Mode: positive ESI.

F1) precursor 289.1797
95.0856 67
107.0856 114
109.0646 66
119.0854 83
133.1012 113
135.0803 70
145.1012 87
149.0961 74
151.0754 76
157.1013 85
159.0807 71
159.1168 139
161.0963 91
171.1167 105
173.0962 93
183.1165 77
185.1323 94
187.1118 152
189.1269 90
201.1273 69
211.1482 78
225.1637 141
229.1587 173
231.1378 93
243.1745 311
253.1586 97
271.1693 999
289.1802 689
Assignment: Ion formula C18H25O3+; adduct and structure open. Observed at 8.7 min.
Annotated peaks: 95.0856 C7H11+; 107.0856 C8H11+; 109.0646 C7H9O+; 119.0854 C9H11+; 133.1012 C10H13+; 135.0803 C9H11O+; 145.1012 C11H13+; 149.0961 C10H13O+; 151.0754 C9H11O2+; 157.1013 C12H13+; 159.0807 C11H11O+; 159.1168 C12H15+; 161.0963 C11H13O+; 171.1167 C13H15+; 173.0962 C12H13O+; 183.1165 C14H15+; 185.1323 C14H17+; 187.1118 C13H15O+; 189.1269 C13H17O+; 201.1273 C14H17O+ loss of C4H8O2; 211.1482 C16H19+ loss of C2H6O3; 225.1637 C17H21+ loss of CH2O2 + H2O; 229.1587 C16H21O+ loss of C2H4O2; 231.1378 C15H19O2+ loss of C3H6O; 243.1745 C17H23O+ loss of CH2O2; 253.1586 C18H21O+ loss of 2 H2O; 271.1693 C18H23O2+ loss of H2O; 289.1802 C18H25O3+ (precursor)

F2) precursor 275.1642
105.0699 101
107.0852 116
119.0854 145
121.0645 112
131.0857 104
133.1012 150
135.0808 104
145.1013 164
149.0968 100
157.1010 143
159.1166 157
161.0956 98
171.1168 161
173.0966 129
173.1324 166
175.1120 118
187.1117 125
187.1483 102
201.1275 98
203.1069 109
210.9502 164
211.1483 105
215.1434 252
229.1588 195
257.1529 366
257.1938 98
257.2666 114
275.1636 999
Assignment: Ion formula C17H23O3+; adduct and structure open. Observed at 8.7 min.
Annotated peaks: 105.0699 C8H9+; 107.0852 C8H11+; 119.0854 C9H11+; 121.0645 C8H9O+; 131.0857 C10H11+; 133.1012 C10H13+; 135.0808 C9H11O+; 145.1013 C11H13+; 149.0968 C10H13O+; 157.1010 C12H13+; 159.1166 C12H15+; 161.0956 C11H13O+; 171.1168 C13H15+; 173.0966 C12H13O+; 173.1324 C13H17+; 175.1120 C12H15O+; 187.1117 C13H15O+ loss of C4H8O2; 187.1483 C14H19+ loss of C3H4O3; 201.1275 C14H17O+ loss of C3H6O2; 203.1069 C13H15O2+ loss of C4H8O; 211.1483 C16H19+ loss of CH2O2 + H2O; 215.1434 C15H19O+ loss of C2H4O2; 229.1588 C16H21O+ loss of CH2O2; 257.1529 C17H21O2+ loss of H2O; 275.1636 C17H23O3+ (precursor)

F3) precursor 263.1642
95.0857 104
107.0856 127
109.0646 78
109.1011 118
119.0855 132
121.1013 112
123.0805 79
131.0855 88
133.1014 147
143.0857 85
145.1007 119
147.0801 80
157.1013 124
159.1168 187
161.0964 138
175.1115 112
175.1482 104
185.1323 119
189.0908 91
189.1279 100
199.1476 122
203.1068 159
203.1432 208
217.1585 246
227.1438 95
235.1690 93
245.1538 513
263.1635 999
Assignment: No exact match. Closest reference: parthenolide, C=C1C(=O)OC2C1CCC(C)=CCCC1(C)OC21 ([M+H]+ 249.1485), shifted by +14.0157 (+CH2). (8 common, 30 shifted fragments) Ion C16H23O3+, neutral C16H22O3. Likely change: one more CH2 (methylated form or homolog). The link is tentative. Observed at 8.7 min.
Annotated peaks: 95.0857 C7H11+; 107.0856 C8H11+; 109.0646 C7H9O+; 109.1011 C8H13+; 119.0855 C9H11+; 121.1013 C9H13+; 123.0805 C8H11O+; 131.0855 C10H11+; 133.1014 C10H13+; 143.0857 C11H11+; 145.1007 C11H13+; 147.0801 C10H11O+; 157.1013 C12H13+; 159.1168 C12H15+; 161.0964 C11H13O+; 175.1115 C12H15O+ loss of C4H8O2; 175.1482 C13H19+ loss of C3H4O3; 185.1323 C14H17+ loss of C2H6O3; 189.0908 C12H13O2+ loss of C4H10O; 189.1279 C13H17O+ loss of C3H6O2; 199.1476 C15H19+ loss of CH2O2 + H2O; 203.1068 C13H15O2+ loss of C3H8O; 203.1432 C14H19O+ loss of C2H4O2; 217.1585 C15H21O+ loss of CH2O2; 227.1438 C16H19O+ loss of 2 H2O; 245.1538 C16H21O2+ loss of H2O; 263.1635 C16H23O3+ (precursor)

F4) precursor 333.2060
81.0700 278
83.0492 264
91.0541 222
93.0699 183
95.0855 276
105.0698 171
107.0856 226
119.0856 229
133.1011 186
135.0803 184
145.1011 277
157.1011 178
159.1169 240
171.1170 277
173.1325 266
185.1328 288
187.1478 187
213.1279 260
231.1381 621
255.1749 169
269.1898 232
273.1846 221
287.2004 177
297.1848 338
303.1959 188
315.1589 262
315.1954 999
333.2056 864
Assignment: Ion formula C20H29O4+; adduct and structure open. Observed at 8.7 min.
Annotated peaks: 81.0700 C6H9+; 83.0492 C5H7O+; 91.0541 C7H7+; 93.0699 C7H9+; 95.0855 C7H11+; 105.0698 C8H9+; 107.0856 C8H11+; 119.0856 C9H11+; 133.1011 C10H13+; 135.0803 C9H11O+; 145.1011 C11H13+; 157.1011 C12H13+; 159.1169 C12H15+; 171.1170 C13H15+; 173.1325 C13H17+; 185.1328 C14H17+; 187.1478 C14H19+; 213.1279 C15H17O+; 231.1381 C15H19O2+; 255.1749 C18H23O+ loss of C2H6O3; 269.1898 C19H25O+ loss of CH2O2 + H2O; 273.1846 C18H25O2+ loss of C2H4O2; 287.2004 C19H27O2+ loss of CH2O2; 297.1848 C20H25O2+ loss of 2 H2O; 303.1959 C19H27O3+ loss of CH2O; 315.1954 C20H27O3+ loss of H2O; 333.2056 C20H29O4+ (precursor)

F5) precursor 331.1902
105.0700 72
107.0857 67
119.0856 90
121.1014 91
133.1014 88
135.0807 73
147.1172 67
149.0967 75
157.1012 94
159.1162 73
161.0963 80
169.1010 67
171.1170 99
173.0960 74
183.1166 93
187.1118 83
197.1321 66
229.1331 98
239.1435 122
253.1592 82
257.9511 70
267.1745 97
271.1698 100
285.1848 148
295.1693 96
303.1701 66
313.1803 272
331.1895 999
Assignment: Ion formula C20H27O4+; adduct and structure open. Observed at 8.8 min.
Annotated peaks: 105.0700 C8H9+; 107.0857 C8H11+; 119.0856 C9H11+; 121.1014 C9H13+; 133.1014 C10H13+; 135.0807 C9H11O+; 147.1172 C11H15+; 149.0967 C10H13O+; 157.1012 C12H13+; 159.1162 C12H15+; 161.0963 C11H13O+; 169.1010 C13H13+; 171.1170 C13H15+; 173.0960 C12H13O+; 183.1166 C14H15+; 187.1118 C13H15O+; 197.1321 C15H17+; 239.1435 C17H19O+ loss of C3H8O3; 253.1592 C18H21O+ loss of C2H6O3; 267.1745 C19H23O+ loss of CH2O2 + H2O; 271.1698 C18H23O2+ loss of C2H4O2; 285.1848 C19H25O2+ loss of CH2O2; 295.1693 C20H23O2+ loss of 2 H2O; 313.1803 C20H25O3+ loss of H2O; 331.1895 C20H27O4+ (precursor)

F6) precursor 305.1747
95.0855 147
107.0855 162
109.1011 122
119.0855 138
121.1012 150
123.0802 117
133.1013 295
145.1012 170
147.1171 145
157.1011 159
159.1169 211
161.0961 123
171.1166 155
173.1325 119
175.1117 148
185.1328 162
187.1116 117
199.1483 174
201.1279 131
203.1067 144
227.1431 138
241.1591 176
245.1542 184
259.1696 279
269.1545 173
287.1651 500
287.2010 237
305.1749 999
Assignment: Ion formula C18H25O4+; adduct and structure open. Observed at 8.8 min.
Candidates for C18H24O4 [M+H]+, with the chance of each: C=C1CCC(C2CC(=O)OC2=O)C(=O)CCC2C1CC2(C)C: 8%; CC(C=CC1(O)C(C)=C(C2CC2)C(=O)CC1(C)C)=CC(=O)O: 6%; none of these: 86%
Annotated peaks: 95.0855 C7H11+; 107.0855 C8H11+; 109.1011 C8H13+; 119.0855 C9H11+; 121.1012 C9H13+; 123.0802 C8H11O+; 133.1013 C10H13+; 145.1012 C11H13+; 147.1171 C11H15+; 157.1011 C12H13+; 159.1169 C12H15+; 161.0961 C11H13O+; 171.1166 C13H15+; 173.1325 C13H17+; 175.1117 C12H15O+; 185.1328 C14H17+; 187.1116 C13H15O+; 199.1483 C15H19+; 201.1279 C14H17O+; 203.1067 C13H15O2+; 227.1431 C16H19O+ loss of C2H6O3; 241.1591 C17H21O+ loss of CH2O2 + H2O; 245.1542 C16H21O2+ loss of C2H4O2; 259.1696 C17H23O2+ loss of CH2O2; 269.1545 C18H21O2+ loss of 2 H2O; 287.1651 C18H23O3+ loss of H2O; 305.1749 C18H25O4+ (precursor)

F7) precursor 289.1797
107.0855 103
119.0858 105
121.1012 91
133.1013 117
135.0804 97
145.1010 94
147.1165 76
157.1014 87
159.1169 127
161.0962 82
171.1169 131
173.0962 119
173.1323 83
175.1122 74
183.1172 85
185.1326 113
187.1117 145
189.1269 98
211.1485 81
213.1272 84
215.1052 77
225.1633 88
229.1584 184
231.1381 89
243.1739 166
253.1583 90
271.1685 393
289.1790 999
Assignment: Ion formula C18H25O3+; adduct and structure open. Observed at 8.8 min.
Annotated peaks: 107.0855 C8H11+; 119.0858 C9H11+; 121.1012 C9H13+; 133.1013 C10H13+; 135.0804 C9H11O+; 145.1010 C11H13+; 147.1165 C11H15+; 157.1014 C12H13+; 159.1169 C12H15+; 161.0962 C11H13O+; 171.1169 C13H15+; 173.0962 C12H13O+; 173.1323 C13H17+; 175.1122 C12H15O+; 183.1172 C14H15+; 185.1326 C14H17+; 187.1117 C13H15O+; 189.1269 C13H17O+; 211.1485 C16H19+ loss of C2H6O3; 213.1272 C15H17O+ loss of C3H8O2; 225.1633 C17H21+ loss of CH2O2 + H2O; 229.1584 C16H21O+ loss of C2H4O2; 231.1381 C15H19O2+ loss of C3H6O; 243.1739 C17H23O+ loss of CH2O2; 253.1583 C18H21O+ loss of 2 H2O; 271.1685 C18H23O2+ loss of H2O; 289.1790 C18H25O3+ (precursor)

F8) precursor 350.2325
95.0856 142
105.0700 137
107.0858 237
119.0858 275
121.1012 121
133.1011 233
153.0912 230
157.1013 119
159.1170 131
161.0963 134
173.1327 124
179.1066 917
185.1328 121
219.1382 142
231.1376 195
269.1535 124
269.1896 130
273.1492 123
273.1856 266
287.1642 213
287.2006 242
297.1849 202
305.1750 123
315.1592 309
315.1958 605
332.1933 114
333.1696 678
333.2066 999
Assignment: C20H32NO4+; most likely C20H28O4 as [M+NH4]+. No structure assigned. Observed at 8.8 min.
Annotated peaks: 95.0856 C7H11+; 105.0700 C8H9+; 107.0858 C8H11+; 119.0858 C9H11+; 121.1012 C9H13+; 133.1011 C10H13+; 153.0912 C9H13O2+; 157.1013 C12H13+; 159.1170 C12H15+; 161.0963 C11H13O+; 173.1327 C13H17+; 179.1066 C11H15O2+; 185.1328 C14H17+; 219.1382 C14H19O2+; 231.1376 C15H19O2+; 269.1535 C18H21O2+ loss of C2H11NO2; 269.1896 C19H25O+ loss of CH7NO3; 273.1492 C17H21O3+ loss of C3H11NO; 273.1856 C18H25O2+ loss of C2H7NO2; 287.1642 C18H23O3+ loss of C2H9NO; 287.2006 C19H27O2+ loss of CH5NO2; 297.1849 C20H25O2+ loss of 2 H2O + NH3; 305.1750 C18H25O4+ loss of C2H7N; 315.1958 C20H27O3+ loss of H2O + NH3; 333.2066 C20H29O4+ loss of NH3

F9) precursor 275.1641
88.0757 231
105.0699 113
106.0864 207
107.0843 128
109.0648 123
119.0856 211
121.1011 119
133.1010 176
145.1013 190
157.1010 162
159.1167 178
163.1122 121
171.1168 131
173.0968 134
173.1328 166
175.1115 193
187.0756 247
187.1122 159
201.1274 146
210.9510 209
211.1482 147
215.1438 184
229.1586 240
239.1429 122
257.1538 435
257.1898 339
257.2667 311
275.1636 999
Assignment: Ion formula C17H23O3+; adduct and structure open. Observed at 8.8 min.
Annotated peaks: 105.0699 C8H9+; 109.0648 C7H9O+; 119.0856 C9H11+; 121.1011 C9H13+; 133.1010 C10H13+; 145.1013 C11H13+; 157.1010 C12H13+; 159.1167 C12H15+; 163.1122 C11H15O+; 171.1168 C13H15+; 173.0968 C12H13O+; 173.1328 C13H17+; 175.1115 C12H15O+; 187.0756 C12H11O2+ loss of C5H12O; 187.1122 C13H15O+ loss of C4H8O2; 201.1274 C14H17O+ loss of C3H6O2; 211.1482 C16H19+ loss of CH2O2 + H2O; 215.1438 C15H19O+ loss of C2H4O2; 229.1586 C16H21O+ loss of CH2O2; 239.1429 C17H19O+ loss of 2 H2O; 257.1538 C17H21O2+ loss of H2O; 275.1636 C17H23O3+ (precursor)

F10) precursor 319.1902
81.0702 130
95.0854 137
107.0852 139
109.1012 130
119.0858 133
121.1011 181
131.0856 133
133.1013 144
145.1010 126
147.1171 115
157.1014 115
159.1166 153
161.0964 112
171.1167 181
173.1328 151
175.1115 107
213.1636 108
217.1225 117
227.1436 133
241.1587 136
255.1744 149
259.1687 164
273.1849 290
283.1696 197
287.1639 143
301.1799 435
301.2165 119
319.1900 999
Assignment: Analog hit: 3,8,12,16-tetramethyl-7,18-dioxatricyclo[13.3.0.06,8]octadeca-2,11,15-trien-17-one | CC1=CCCC2(C)OC2CCC(C)=CC2OC(=O)C(C)=C2CC1 | [M+H]+ | delta +1.9793 | +O -CH2. (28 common, 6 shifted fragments) That gives C19H26O4 ([M+H]+). The link is tentative. Observed at 8.8 min.
Annotated peaks: 81.0702 C6H9+; 95.0854 C7H11+; 107.0852 C8H11+; 109.1012 C8H13+; 119.0858 C9H11+; 121.1011 C9H13+; 131.0856 C10H11+; 133.1013 C10H13+; 145.1010 C11H13+; 147.1171 C11H15+; 157.1014 C12H13+; 159.1166 C12H15+; 161.0964 C11H13O+; 171.1167 C13H15+; 173.1328 C13H17+; 175.1115 C12H15O+; 213.1636 C16H21+; 241.1587 C17H21O+ loss of C2H6O3; 255.1744 C18H23O+ loss of CH2O2 + H2O; 259.1687 C17H23O2+ loss of C2H4O2; 273.1849 C18H25O2+ loss of CH2O2; 283.1696 C19H23O2+ loss of 2 H2O; 301.1799 C19H25O3+ loss of H2O; 319.1900 C19H27O4+ (precursor)

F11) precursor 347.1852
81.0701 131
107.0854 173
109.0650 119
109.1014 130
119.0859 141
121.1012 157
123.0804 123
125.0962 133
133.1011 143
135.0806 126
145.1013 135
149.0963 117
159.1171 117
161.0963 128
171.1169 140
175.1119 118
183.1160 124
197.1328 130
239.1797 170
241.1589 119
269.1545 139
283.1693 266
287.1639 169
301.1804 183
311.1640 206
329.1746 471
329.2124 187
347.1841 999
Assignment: Ion formula C20H27O5+; adduct and structure open. Observed at 8.9 min.
Annotated peaks: 81.0701 C6H9+; 107.0854 C8H11+; 109.0650 C7H9O+; 109.1014 C8H13+; 119.0859 C9H11+; 121.1012 C9H13+; 123.0804 C8H11O+; 125.0962 C8H13O+; 133.1011 C10H13+; 135.0806 C9H11O+; 145.1013 C11H13+; 149.0963 C10H13O+; 159.1171 C12H15+; 161.0963 C11H13O+; 171.1169 C13H15+; 175.1119 C12H15O+; 183.1160 C14H15+; 197.1328 C15H17+; 239.1797 C18H23+; 241.1589 C17H21O+; 269.1545 C18H21O2+ loss of C2H6O3; 283.1693 C19H23O2+ loss of CH2O2 + H2O; 287.1639 C18H23O3+ loss of C2H4O2; 301.1804 C19H25O3+ loss of CH2O2; 311.1640 C20H23O3+ loss of 2 H2O; 329.1746 C20H25O4+ loss of H2O; 347.1841 C20H27O5+ (precursor)

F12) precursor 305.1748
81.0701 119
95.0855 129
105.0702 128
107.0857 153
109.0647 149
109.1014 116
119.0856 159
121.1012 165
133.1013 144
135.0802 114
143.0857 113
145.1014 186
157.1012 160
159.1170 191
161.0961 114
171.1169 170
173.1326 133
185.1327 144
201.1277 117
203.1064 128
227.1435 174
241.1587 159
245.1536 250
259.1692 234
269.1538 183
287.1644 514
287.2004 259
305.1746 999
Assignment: Ion formula C18H25O4+; adduct and structure open. Observed at 8.9 min.
Annotated peaks: 81.0701 C6H9+; 95.0855 C7H11+; 105.0702 C8H9+; 107.0857 C8H11+; 109.0647 C7H9O+; 109.1014 C8H13+; 119.0856 C9H11+; 121.1012 C9H13+; 133.1013 C10H13+; 135.0802 C9H11O+; 143.0857 C11H11+; 145.1014 C11H13+; 157.1012 C12H13+; 159.1170 C12H15+; 161.0961 C11H13O+; 171.1169 C13H15+; 173.1326 C13H17+; 185.1327 C14H17+; 201.1277 C14H17O+; 203.1064 C13H15O2+; 227.1435 C16H19O+ loss of C2H6O3; 241.1587 C17H21O+ loss of CH2O2 + H2O; 245.1536 C16H21O2+ loss of C2H4O2; 259.1692 C17H23O2+ loss of CH2O2; 269.1538 C18H21O2+ loss of 2 H2O; 287.1644 C18H23O3+ loss of H2O; 305.1746 C18H25O4+ (precursor)

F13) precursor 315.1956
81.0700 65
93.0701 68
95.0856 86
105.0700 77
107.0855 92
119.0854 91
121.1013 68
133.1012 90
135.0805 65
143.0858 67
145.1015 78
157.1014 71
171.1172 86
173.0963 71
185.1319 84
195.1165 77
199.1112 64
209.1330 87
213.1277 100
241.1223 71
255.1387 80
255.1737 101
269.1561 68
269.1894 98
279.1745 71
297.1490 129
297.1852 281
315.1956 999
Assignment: Ion formula C20H27O3+; adduct and structure open. Observed at 8.9 min.
Candidates for C20H26O3 [M+H]+, with the chance of each: 4-Oxoretinoic acid, CC(C=CC1=C(C)C(=O)CCC1(C)C)=CC=CC(C)=CC(=O)O: 14%; none of these: 86%
Annotated peaks: 81.0700 C6H9+; 93.0701 C7H9+; 95.0856 C7H11+; 105.0700 C8H9+; 107.0855 C8H11+; 119.0854 C9H11+; 121.1013 C9H13+; 133.1012 C10H13+; 135.0805 C9H11O+; 143.0858 C11H11+; 145.1015 C11H13+; 157.1014 C12H13+; 171.1172 C13H15+; 173.0963 C12H13O+; 185.1319 C14H17+; 195.1165 C15H15+; 199.1112 C14H15O+; 209.1330 C16H17+; 213.1277 C15H17O+; 241.1223 C16H17O2+ loss of C4H10O; 255.1387 C17H19O2+ loss of C3H8O; 255.1737 C18H23O+ loss of C2H4O2; 269.1894 C19H25O+ loss of CH2O2; 279.1745 C20H23O+ loss of 2 H2O; 297.1852 C20H25O2+ loss of H2O; 315.1956 C20H27O3+ (precursor)

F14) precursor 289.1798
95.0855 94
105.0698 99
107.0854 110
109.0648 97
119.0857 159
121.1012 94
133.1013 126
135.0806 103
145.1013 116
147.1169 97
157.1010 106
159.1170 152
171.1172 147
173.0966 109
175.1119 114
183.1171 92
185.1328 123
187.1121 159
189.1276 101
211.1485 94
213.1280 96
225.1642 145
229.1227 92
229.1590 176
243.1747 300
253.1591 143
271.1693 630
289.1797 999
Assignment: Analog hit: 3,8,12,16-tetramethyl-7,18-dioxatricyclo[13.3.0.06,8]octadeca-2,11,15-trien-17-one | CC1=CCCC2(C)OC2CCC(C)=CC2OC(=O)C(C)=C2CC1 | [M+H]+ | delta -28.0313 | -C2H4. 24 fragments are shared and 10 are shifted. Ion C18H25O3+, neutral C18H24O3. The link is tentative. Observed at 8.9 min.
Annotated peaks: 95.0855 C7H11+; 105.0698 C8H9+; 107.0854 C8H11+; 119.0857 C9H11+; 121.1012 C9H13+; 133.1013 C10H13+; 135.0806 C9H11O+; 145.1013 C11H13+; 147.1169 C11H15+; 157.1010 C12H13+; 159.1170 C12H15+; 171.1172 C13H15+; 173.0966 C12H13O+; 175.1119 C12H15O+; 183.1171 C14H15+; 185.1328 C14H17+; 189.1276 C13H17O+; 211.1485 C16H19+ loss of C2H6O3; 213.1280 C15H17O+ loss of C3H8O2; 225.1642 C17H21+ loss of CH2O2 + H2O; 229.1590 C16H21O+ loss of C2H4O2; 243.1747 C17H23O+ loss of CH2O2; 253.1591 C18H21O+ loss of 2 H2O; 271.1693 C18H23O2+ loss of H2O; 289.1797 C18H25O3+ (precursor)

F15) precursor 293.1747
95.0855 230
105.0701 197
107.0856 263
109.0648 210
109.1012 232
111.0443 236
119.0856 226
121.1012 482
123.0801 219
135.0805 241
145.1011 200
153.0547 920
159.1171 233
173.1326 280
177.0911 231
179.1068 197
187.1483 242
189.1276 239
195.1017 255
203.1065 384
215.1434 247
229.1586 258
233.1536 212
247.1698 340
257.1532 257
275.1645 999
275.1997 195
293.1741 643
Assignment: Ion formula C17H25O4+; adduct and structure open. Observed at 8.9 min.
Annotated peaks: 95.0855 C7H11+; 105.0701 C8H9+; 107.0856 C8H11+; 109.0648 C7H9O+; 109.1012 C8H13+; 111.0443 C6H7O2+; 119.0856 C9H11+; 121.1012 C9H13+; 123.0801 C8H11O+; 135.0805 C9H11O+; 145.1011 C11H13+; 153.0547 C8H9O3+; 159.1171 C12H15+; 173.1326 C13H17+; 177.0911 C11H13O2+; 179.1068 C11H15O2+; 187.1483 C14H19+; 189.1276 C13H17O+; 195.1017 C11H15O3+ loss of C6H10O; 203.1065 C13H15O2+ loss of C4H10O2; 215.1434 C15H19O+ loss of C2H6O3; 229.1586 C16H21O+ loss of CH2O2 + H2O; 233.1536 C15H21O2+ loss of C2H4O2; 247.1698 C16H23O2+ loss of CH2O2; 257.1532 C17H21O2+ loss of 2 H2O; 275.1645 C17H23O3+ loss of H2O; 293.1741 C17H25O4+ (precursor)

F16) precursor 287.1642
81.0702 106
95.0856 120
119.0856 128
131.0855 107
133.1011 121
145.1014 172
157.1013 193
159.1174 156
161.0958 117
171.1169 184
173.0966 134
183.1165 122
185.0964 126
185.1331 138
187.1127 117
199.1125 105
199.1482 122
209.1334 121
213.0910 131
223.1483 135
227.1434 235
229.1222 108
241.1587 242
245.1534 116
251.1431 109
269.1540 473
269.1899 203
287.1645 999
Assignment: Ion formula C18H23O3+; adduct and structure open. Observed at 8.9 min.
Annotated peaks: 81.0702 C6H9+; 95.0856 C7H11+; 119.0856 C9H11+; 131.0855 C10H11+; 133.1011 C10H13+; 145.1014 C11H13+; 157.1013 C12H13+; 159.1174 C12H15+; 161.0958 C11H13O+; 171.1169 C13H15+; 173.0966 C12H13O+; 183.1165 C14H15+; 185.0964 C13H13O+; 185.1331 C14H17+; 187.1127 C13H15O+; 199.1125 C14H15O+ loss of C4H8O2; 199.1482 C15H19+ loss of C3H4O3; 209.1334 C16H17+ loss of C2H6O3; 213.0910 C14H13O2+ loss of C4H10O; 223.1483 C17H19+ loss of CH2O2 + H2O; 227.1434 C16H19O+ loss of C2H4O2; 229.1222 C15H17O2+ loss of C3H6O; 241.1587 C17H21O+ loss of CH2O2; 245.1534 C16H21O2+ loss of C2H2O; 251.1431 C18H19O+ loss of 2 H2O; 269.1540 C18H21O2+ loss of H2O; 287.1645 C18H23O3+ (precursor)

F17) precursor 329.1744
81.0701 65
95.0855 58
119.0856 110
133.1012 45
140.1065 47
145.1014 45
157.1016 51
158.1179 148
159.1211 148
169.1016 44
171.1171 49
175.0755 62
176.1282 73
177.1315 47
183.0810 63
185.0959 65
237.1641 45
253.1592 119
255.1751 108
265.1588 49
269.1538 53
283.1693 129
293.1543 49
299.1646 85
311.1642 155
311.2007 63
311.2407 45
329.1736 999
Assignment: Ion formula C20H25O4+; adduct and structure open. Observed at 8.9 min.
Candidates for C20H26O5 [M+H-H2O]+, with the chance of each: C=C1C(=O)C23COC4CC(=O)C(C)(C)C5C(O)OCC45C2CCC1C3: 16%; none of these: 84%
Annotated peaks: 81.0701 C6H9+; 95.0855 C7H11+; 119.0856 C9H11+; 133.1012 C10H13+; 145.1014 C11H13+; 157.1016 C12H13+; 169.1016 C13H13+; 171.1171 C13H15+; 175.0755 C11H11O2+; 183.0810 C13H11O+; 185.0959 C13H13O+; 237.1641 C18H21+ loss of C2H4O4; 253.1592 C18H21O+ loss of C2H4O3; 255.1751 C18H23O+ loss of C2H2O3; 265.1588 C19H21O+ loss of CH2O2 + H2O; 269.1538 C18H21O2+ loss of C2H4O2; 283.1693 C19H23O2+ loss of CH2O2; 293.1543 C20H21O2+ loss of 2 H2O; 299.1646 C19H23O3+ loss of CH2O; 311.1642 C20H23O3+ loss of H2O; 329.1736 C20H25O4+ (precursor)

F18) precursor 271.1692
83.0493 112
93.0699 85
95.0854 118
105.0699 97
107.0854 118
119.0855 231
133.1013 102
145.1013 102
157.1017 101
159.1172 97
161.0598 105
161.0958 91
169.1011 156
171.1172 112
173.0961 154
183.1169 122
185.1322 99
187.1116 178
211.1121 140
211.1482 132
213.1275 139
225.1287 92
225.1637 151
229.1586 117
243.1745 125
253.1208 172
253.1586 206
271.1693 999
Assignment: Ion formula C18H23O2+; adduct and structure open. Observed at 8.9 min.
Annotated peaks: 83.0493 C5H7O+; 93.0699 C7H9+; 95.0854 C7H11+; 105.0699 C8H9+; 107.0854 C8H11+; 119.0855 C9H11+; 133.1013 C10H13+; 145.1013 C11H13+; 157.1017 C12H13+; 159.1172 C12H15+; 161.0598 C10H9O2+; 161.0958 C11H13O+; 169.1011 C13H13+; 171.1172 C13H15+; 173.0961 C12H13O+ loss of C6H10O; 183.1169 C14H15+ loss of C4H8O2; 185.1322 C14H17+ loss of C4H6O2; 187.1116 C13H15O+ loss of C5H8O; 211.1121 C15H15O+ loss of C3H8O; 211.1482 C16H19+ loss of C2H4O2; 213.1275 C15H17O+ loss of C3H6O; 225.1637 C17H21+ loss of CH2O2; 229.1586 C16H21O+ loss of C2H2O; 243.1745 C17H23O+ loss of CO; 253.1586 C18H21O+ loss of H2O; 271.1693 C18H23O2+ (precursor)

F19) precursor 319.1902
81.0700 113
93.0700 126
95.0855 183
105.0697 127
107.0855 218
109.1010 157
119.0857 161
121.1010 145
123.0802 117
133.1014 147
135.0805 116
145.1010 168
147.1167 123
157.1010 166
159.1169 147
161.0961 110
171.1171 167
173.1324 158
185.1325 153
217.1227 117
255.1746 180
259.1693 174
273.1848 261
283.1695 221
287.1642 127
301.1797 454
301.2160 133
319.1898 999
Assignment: Ion formula C19H27O4+; adduct and structure open. Observed at 8.9 min.
Annotated peaks: 81.0700 C6H9+; 93.0700 C7H9+; 95.0855 C7H11+; 105.0697 C8H9+; 107.0855 C8H11+; 109.1010 C8H13+; 119.0857 C9H11+; 121.1010 C9H13+; 123.0802 C8H11O+; 133.1014 C10H13+; 135.0805 C9H11O+; 145.1010 C11H13+; 147.1167 C11H15+; 157.1010 C12H13+; 159.1169 C12H15+; 161.0961 C11H13O+; 171.1171 C13H15+; 173.1324 C13H17+; 185.1325 C14H17+; 217.1227 C14H17O2+; 255.1746 C18H23O+ loss of CH2O2 + H2O; 259.1693 C17H23O2+ loss of C2H4O2; 273.1848 C18H25O2+ loss of CH2O2; 283.1695 C19H23O2+ loss of 2 H2O; 287.1642 C18H23O3+ loss of CH4O; 301.1797 C19H25O3+ loss of H2O; 319.1898 C19H27O4+ (precursor)

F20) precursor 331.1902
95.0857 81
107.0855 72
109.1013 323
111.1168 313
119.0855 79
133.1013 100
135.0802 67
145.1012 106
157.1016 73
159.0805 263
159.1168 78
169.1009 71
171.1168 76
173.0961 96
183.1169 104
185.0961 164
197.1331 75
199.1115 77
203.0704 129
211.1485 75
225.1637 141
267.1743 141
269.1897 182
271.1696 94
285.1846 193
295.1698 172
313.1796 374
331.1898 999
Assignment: Ion formula C20H27O4+; adduct and structure open. Observed at 9.0 min.
Annotated peaks: 95.0857 C7H11+; 107.0855 C8H11+; 109.1013 C8H13+; 111.1168 C8H15+; 119.0855 C9H11+; 133.1013 C10H13+; 135.0802 C9H11O+; 145.1012 C11H13+; 157.1016 C12H13+; 159.0805 C11H11O+; 159.1168 C12H15+; 169.1009 C13H13+; 171.1168 C13H15+; 173.0961 C12H13O+; 183.1169 C14H15+; 185.0961 C13H13O+; 197.1331 C15H17+; 199.1115 C14H15O+; 203.0704 C12H11O3+; 211.1485 C16H19+; 225.1637 C17H21+; 267.1743 C19H23O+ loss of CH2O2 + H2O; 269.1897 C19H25O+ loss of CH2O3; 271.1696 C18H23O2+ loss of C2H4O2; 285.1846 C19H25O2+ loss of CH2O2; 295.1698 C20H23O2+ loss of 2 H2O; 313.1796 C20H25O3+ loss of H2O; 331.1898 C20H27O4+ (precursor)

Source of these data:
Source given for the study: environmental samples
Instrument: Q Exactive
Preparation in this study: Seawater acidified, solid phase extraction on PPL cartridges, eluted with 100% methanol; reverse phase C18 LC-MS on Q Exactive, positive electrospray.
Extract: solid phase extraction (PPL), methanol
Setting: oxycline
Method: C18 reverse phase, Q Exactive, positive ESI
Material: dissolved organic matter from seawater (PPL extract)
Study: Lab ETNP 2017 and 2018
Keywords: DOM, marine metabolomes
MassIVE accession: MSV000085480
